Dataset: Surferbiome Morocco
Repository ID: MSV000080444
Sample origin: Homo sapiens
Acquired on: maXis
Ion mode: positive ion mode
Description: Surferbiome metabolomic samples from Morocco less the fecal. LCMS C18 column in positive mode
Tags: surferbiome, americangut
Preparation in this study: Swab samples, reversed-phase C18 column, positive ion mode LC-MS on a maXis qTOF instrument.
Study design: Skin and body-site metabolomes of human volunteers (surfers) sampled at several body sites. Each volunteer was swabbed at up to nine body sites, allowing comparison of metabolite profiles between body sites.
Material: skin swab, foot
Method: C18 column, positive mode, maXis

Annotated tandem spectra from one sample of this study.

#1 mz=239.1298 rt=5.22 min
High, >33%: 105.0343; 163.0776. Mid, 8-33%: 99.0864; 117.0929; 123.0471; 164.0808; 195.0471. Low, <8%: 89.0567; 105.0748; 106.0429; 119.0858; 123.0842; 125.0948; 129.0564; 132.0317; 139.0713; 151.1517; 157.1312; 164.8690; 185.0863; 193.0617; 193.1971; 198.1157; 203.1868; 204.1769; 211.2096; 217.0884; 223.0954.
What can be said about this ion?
Likely formula C13H18O4 ([M+H]+, ion C13H19O4+). Class: Benzene and substituted derivatives. Confidence 0.92.
Peak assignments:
105.0343 = C7H5O+
117.0929 = C6H13O2+
119.0858 = C9H11+
129.0564 = C6H9O3+
163.0776 = C10H11O2+
Possible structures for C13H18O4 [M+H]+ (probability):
1-(2-hydroxypropoxy)propan-2-yl benzoate, CC(O)COCC(C)OC(=O)c1ccccc1 (38%)
1-(1-hydroxypropan-2-yloxy)propan-2-yl benzoate, CC(CO)OCC(C)OC(=O)c1ccccc1 (10%)
not listed (52%)

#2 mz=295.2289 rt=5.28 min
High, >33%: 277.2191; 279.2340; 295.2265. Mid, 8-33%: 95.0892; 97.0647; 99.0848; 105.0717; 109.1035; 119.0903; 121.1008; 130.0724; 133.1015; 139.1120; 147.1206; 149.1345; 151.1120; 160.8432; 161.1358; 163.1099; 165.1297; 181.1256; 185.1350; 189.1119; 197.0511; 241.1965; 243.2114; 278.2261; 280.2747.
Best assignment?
Composition C18H31O3+; not identified further. Confidence 1.00.
Peak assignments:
97.0647 = C6H9O+
105.0717 = C8H9+
109.1035 = C8H13+
121.1008 = C9H13+
133.1015 = C10H13+
139.1120 = C9H15O+
149.1345 = C11H17+
151.1120 = C10H15O+
165.1297 = C11H17O+
181.1256 = C11H17O2+
241.1965 = C18H25+
277.2191 = C18H29O2+
295.2265 = precursor

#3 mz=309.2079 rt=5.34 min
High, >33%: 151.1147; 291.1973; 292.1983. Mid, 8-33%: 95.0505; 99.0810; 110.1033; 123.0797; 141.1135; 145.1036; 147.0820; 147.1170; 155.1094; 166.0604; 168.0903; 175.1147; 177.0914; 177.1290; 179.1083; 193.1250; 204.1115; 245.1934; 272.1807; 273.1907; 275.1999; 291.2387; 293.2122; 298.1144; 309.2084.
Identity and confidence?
Composition C18H29O4+; not identified further. Confidence 0.94.
Peak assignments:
95.0505 = C6H7O+
99.0810 = C6H11O+
145.1036 = C11H13+
147.0820 = C10H11O+
147.1170 = C11H15+
151.1147 = C10H15O+
155.1094 = C9H15O2+
175.1147 = C12H15O+
177.0914 = C11H13O2+
177.1290 = C12H17O+
179.1083 = C11H15O2+
193.1250 = C12H17O2+
245.1934 = C17H25O+
291.1973 = C18H27O3+
309.2084 = precursor

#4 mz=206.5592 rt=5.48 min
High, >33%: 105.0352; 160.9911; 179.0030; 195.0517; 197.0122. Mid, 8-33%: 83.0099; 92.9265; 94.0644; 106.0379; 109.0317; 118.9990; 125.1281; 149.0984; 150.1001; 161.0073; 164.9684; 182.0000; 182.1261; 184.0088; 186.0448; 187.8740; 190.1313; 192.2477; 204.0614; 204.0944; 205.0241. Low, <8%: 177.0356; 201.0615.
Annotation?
Not annotated.

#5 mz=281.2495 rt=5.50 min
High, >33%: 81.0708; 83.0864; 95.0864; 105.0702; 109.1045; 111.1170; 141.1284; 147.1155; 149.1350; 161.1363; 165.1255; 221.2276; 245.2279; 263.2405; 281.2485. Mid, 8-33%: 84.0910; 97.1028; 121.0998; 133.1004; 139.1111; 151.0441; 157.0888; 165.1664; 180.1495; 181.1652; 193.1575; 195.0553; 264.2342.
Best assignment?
Composition C18H33O2+; not identified further. Confidence 1.00.
Peak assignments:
81.0708 = C6H9+
83.0864 = C6H11+
95.0864 = C7H11+
97.1028 = C7H13+
105.0702 = C8H9+
111.1170 = C8H15+
141.1284 = C9H17O+
149.1350 = C11H17+
165.1664 = C12H21+
221.2276 = C16H29+
245.2279 = C18H29+
263.2405 = C18H31O+
281.2485 = precursor

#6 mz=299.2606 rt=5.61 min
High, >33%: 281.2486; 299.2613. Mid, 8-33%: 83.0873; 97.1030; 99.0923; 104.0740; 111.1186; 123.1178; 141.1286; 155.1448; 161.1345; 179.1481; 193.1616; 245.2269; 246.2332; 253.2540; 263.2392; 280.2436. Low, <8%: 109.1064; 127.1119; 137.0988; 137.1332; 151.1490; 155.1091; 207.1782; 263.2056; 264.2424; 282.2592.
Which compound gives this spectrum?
Composition C18H35O3+; not identified further. Confidence 1.00.
Peak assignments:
83.0873 = C6H11+
97.1030 = C7H13+
111.1186 = C8H15+
123.1178 = C9H15+
127.1119 = C8H15O+
137.0988 = C9H13O+
137.1332 = C10H17+
141.1286 = C9H17O+
151.1490 = C11H19+
155.1091 = C9H15O2+
155.1448 = C10H19O+
161.1345 = C12H17+
245.2269 = C18H29+
253.2540 = C17H33O+
263.2392 = C18H31O+
281.2486 = C18H33O2+
299.2613 = precursor

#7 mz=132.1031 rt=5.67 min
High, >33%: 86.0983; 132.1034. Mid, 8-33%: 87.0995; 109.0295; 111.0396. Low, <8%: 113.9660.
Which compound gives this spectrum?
Likely formula C6H13NO2 ([M+H]+, ion C6H14NO2+). Class: Carboxylic acids and derivatives. Confidence 0.98.
Peak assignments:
86.0983 = C5H12N+
132.1034 = precursor
Possible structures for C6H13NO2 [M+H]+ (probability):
Leucine, CC(C)CC(N)C(=O)O (44%)
Isoleucine, CCC(C)C(N)C(=O)O (7%)
not listed (49%)

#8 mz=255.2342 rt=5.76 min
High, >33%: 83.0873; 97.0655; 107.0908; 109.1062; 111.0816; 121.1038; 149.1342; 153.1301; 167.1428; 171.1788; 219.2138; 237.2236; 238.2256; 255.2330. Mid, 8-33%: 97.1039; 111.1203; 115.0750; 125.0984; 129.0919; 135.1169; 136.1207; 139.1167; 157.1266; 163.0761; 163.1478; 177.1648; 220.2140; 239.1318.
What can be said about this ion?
Composition C16H31O2+; not identified further. Confidence 1.00.
Peak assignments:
83.0873 = C6H11+
97.0655 = C6H9O+
111.0816 = C7H11O+
115.0750 = C6H11O2+
121.1038 = C9H13+
125.0984 = C8H13O+
129.0919 = C7H13O2+
135.1169 = C10H15+
153.1301 = C10H17O+
167.1428 = C11H19O+
177.1648 = C13H21+
219.2138 = C16H27+
237.2236 = C16H29O+
255.2330 = precursor

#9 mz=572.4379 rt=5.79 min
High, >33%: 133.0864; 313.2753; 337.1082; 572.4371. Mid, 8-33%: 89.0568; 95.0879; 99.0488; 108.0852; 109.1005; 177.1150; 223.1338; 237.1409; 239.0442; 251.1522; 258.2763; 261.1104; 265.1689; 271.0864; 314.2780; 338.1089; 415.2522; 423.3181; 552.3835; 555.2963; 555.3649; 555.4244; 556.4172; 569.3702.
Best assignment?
No annotation.

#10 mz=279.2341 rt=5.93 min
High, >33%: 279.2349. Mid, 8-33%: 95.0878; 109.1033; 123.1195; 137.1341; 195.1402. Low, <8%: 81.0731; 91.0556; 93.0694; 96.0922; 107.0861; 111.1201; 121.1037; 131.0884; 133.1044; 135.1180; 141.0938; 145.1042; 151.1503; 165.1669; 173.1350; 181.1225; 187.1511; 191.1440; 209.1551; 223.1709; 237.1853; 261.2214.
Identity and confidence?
Composition C18H31O2+; not identified further. Class: Fatty Acyls. Confidence 1.00.
Peak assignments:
91.0556 = C7H7+
93.0694 = C7H9+
95.0878 = C7H11+
107.0861 = C8H11+
109.1033 = C8H13+
121.1037 = C9H13+
123.1195 = C9H15+
131.0884 = C10H11+
135.1180 = C10H15+
137.1341 = C10H17+
141.0938 = C8H13O2+
151.1503 = C11H19+
165.1669 = C12H21+
181.1225 = C11H17O2+
191.1440 = C13H19O+
195.1402 = C12H19O2+
209.1551 = C13H21O2+
223.1709 = C14H23O2+
237.1853 = C15H25O2+
261.2214 = C18H29O+
279.2349 = precursor

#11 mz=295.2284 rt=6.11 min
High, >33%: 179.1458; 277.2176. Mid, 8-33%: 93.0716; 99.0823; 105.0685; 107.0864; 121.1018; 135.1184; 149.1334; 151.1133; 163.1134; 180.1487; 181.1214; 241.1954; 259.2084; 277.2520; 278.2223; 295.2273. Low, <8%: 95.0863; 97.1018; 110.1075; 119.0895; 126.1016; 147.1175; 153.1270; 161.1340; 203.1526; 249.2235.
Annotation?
C18H30O3, [M+H]+: FA 18:3;O or an isomer (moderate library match).
Peak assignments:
93.0716 = C7H9+
95.0863 = C7H11+
97.1018 = C7H13+
99.0823 = C6H11O+
107.0864 = C8H11+
121.1018 = C9H13+
135.1184 = C10H15+
147.1175 = C11H15+
149.1334 = C11H17+
151.1133 = C10H15O+
161.1340 = C12H17+
163.1134 = C11H15O+
179.1458 = C12H19O+
241.1954 = C18H25+
249.2235 = C17H29O+
259.2084 = C18H27O+
277.2176 = C18H29O2+
295.2273 = precursor

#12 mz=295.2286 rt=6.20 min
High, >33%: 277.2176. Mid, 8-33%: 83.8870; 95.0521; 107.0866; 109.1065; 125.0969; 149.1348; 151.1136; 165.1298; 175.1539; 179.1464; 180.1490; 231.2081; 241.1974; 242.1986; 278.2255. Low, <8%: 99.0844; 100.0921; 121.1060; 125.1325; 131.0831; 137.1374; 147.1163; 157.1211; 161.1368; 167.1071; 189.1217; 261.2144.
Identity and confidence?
Composition C18H31O3+; not identified further. Confidence 1.00.
Peak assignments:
107.0866 = C8H11+
125.0969 = C8H13O+
125.1325 = C9H17+
149.1348 = C11H17+
151.1136 = C10H15O+
165.1298 = C11H17O+
167.1071 = C10H15O2+
179.1464 = C12H19O+
241.1974 = C18H25+
277.2176 = C18H29O2+

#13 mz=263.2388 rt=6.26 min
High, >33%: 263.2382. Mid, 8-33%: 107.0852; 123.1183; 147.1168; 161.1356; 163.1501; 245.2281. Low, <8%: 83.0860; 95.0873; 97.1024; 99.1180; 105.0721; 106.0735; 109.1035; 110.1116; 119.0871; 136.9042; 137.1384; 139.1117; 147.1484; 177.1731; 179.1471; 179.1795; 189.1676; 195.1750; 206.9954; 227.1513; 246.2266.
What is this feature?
Composition C18H31O+; not identified further. Confidence 1.00.
Peak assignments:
83.0860 = C6H11+
95.0873 = C7H11+
97.1024 = C7H13+
99.1180 = C7H15+
105.0721 = C8H9+
107.0852 = C8H11+
109.1035 = C8H13+
119.0871 = C9H11+
123.1183 = C9H15+
139.1117 = C9H15O+
147.1168 = C11H15+
161.1356 = C12H17+
163.1501 = C12H19+
179.1795 = C13H23+
195.1750 = C13H23O+
245.2281 = C18H29+
263.2382 = precursor

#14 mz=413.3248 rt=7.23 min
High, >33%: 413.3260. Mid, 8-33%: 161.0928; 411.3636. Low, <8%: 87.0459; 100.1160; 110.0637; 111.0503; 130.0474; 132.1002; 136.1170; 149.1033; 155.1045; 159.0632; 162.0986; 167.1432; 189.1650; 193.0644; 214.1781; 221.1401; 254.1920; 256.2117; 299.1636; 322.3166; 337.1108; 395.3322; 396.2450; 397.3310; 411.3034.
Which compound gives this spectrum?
Unassigned.

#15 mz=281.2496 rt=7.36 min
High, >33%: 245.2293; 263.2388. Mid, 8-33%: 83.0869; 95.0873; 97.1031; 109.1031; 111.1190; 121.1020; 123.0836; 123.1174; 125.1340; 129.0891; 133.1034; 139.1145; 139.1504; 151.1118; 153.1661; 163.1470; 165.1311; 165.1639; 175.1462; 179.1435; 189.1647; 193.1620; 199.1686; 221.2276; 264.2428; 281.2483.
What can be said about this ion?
Composition C18H33O2+; not identified further. Class: Fatty Acyls. Confidence 1.00.
Peak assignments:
83.0869 = C6H11+
95.0873 = C7H11+
97.1031 = C7H13+
109.1031 = C8H13+
111.1190 = C8H15+
121.1020 = C9H13+
123.1174 = C9H15+
125.1340 = C9H17+
133.1034 = C10H13+
139.1145 = C9H15O+
139.1504 = C10H19+
151.1118 = C10H15O+
153.1661 = C11H21+
165.1639 = C12H21+
179.1435 = C12H19O+
193.1620 = C13H21O+
221.2276 = C16H29+
245.2293 = C18H29+
263.2388 = C18H31O+
281.2483 = precursor

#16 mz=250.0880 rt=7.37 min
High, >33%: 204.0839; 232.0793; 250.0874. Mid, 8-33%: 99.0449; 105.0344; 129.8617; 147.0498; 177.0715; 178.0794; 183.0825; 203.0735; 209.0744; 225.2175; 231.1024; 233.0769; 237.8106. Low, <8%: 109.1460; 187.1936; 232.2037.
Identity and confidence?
Composition C16H12NO2+; not identified further. May be an in-source fragment. Confidence 0.96.
Peak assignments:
105.0344 = C7H5O+
177.0715 = C14H9+
183.0825 = C13H11O+
204.0839 = C15H10N+
232.0793 = C16H10NO+
250.0874 = precursor

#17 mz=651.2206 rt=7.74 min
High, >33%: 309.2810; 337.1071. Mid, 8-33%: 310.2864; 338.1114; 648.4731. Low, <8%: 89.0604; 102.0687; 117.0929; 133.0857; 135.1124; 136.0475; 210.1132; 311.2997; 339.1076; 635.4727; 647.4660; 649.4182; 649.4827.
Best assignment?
Composition C36H36NaO10+; not identified further. Confidence 0.98.

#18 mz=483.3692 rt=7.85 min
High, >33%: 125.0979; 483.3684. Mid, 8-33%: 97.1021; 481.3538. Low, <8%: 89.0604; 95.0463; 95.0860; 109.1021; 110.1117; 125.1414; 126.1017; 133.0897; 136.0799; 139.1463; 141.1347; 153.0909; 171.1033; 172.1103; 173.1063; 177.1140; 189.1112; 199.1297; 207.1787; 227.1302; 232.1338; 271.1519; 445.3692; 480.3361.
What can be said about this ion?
Composition C28H51O6+; not identified further. May be an in-source fragment. Confidence 0.91.
Peak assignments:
95.0860 = C7H11+
97.1021 = C7H13+
109.1021 = C8H13+
125.0979 = C8H13O+
153.0909 = C9H13O2+
171.1033 = C9H15O3+
227.1302 = C12H19O4+
483.3684 = precursor

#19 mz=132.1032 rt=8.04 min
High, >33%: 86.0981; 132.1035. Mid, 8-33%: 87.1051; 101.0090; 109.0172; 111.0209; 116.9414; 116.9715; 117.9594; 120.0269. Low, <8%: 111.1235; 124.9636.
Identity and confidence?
Likely formula C6H13NO2 ([M+H]+, ion C6H14NO2+). Class: Carboxylic acids and derivatives. Confidence 0.92.
Peak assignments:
86.0981 = C5H12N+
132.1035 = precursor
Possible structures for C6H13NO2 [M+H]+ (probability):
Leucine, CC(C)CC(N)C(=O)O (40%)
Isoleucine, CCC(C)C(N)C(=O)O (12%)
not listed (48%)

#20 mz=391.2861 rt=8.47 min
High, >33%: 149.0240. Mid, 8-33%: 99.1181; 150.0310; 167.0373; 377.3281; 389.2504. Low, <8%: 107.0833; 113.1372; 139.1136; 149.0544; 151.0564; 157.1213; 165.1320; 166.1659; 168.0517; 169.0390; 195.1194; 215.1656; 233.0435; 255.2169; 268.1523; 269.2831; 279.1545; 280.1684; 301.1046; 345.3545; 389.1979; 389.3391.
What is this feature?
Likely formula C24H38O4 ([M+H]+, ion C24H39O4+). Confidence 0.90.
Peak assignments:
99.1181 = C7H15+
139.1136 = C9H15O+
149.0240 = C8H5O3+
151.0564 = C12H7+
195.1194 = C15H15+
215.1656 = C12H23O3+

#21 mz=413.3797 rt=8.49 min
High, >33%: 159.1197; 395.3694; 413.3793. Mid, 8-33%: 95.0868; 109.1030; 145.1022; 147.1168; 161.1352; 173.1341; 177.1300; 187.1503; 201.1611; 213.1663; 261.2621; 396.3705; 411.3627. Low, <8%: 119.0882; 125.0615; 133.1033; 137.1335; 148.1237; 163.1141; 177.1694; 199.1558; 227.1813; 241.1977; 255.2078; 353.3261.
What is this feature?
Composition C29H49O+; not identified further. Class: Steroids and steroid derivatives. Confidence 0.99.
Peak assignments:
95.0868 = C7H11+
109.1030 = C8H13+
119.0882 = C9H11+
133.1033 = C10H13+
137.1335 = C10H17+
145.1022 = C11H13+
147.1168 = C11H15+
159.1197 = C12H15+
161.1352 = C12H17+
163.1141 = C11H15O+
173.1341 = C13H17+
177.1300 = C12H17O+
187.1503 = C14H19+
213.1663 = C16H21+
227.1813 = C17H23+
241.1977 = C18H25+
261.2621 = C19H33+
353.3261 = C26H41+
395.3694 = C29H47+
413.3793 = precursor

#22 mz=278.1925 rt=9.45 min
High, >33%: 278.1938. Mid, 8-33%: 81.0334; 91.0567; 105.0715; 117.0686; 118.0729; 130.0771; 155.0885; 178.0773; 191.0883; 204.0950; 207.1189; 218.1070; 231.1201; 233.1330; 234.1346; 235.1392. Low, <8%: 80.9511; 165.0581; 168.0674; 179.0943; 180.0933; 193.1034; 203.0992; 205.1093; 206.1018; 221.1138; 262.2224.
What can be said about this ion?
Composition C20H24N+; not identified further. Class: Dibenzocycloheptenes. Confidence 1.00.
Peak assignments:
91.0567 = C7H7+
105.0715 = C8H9+
155.0885 = C12H11+
191.0883 = C15H11+
193.1034 = C15H13+
207.1189 = C16H15+
233.1330 = C18H17+
278.1938 = precursor
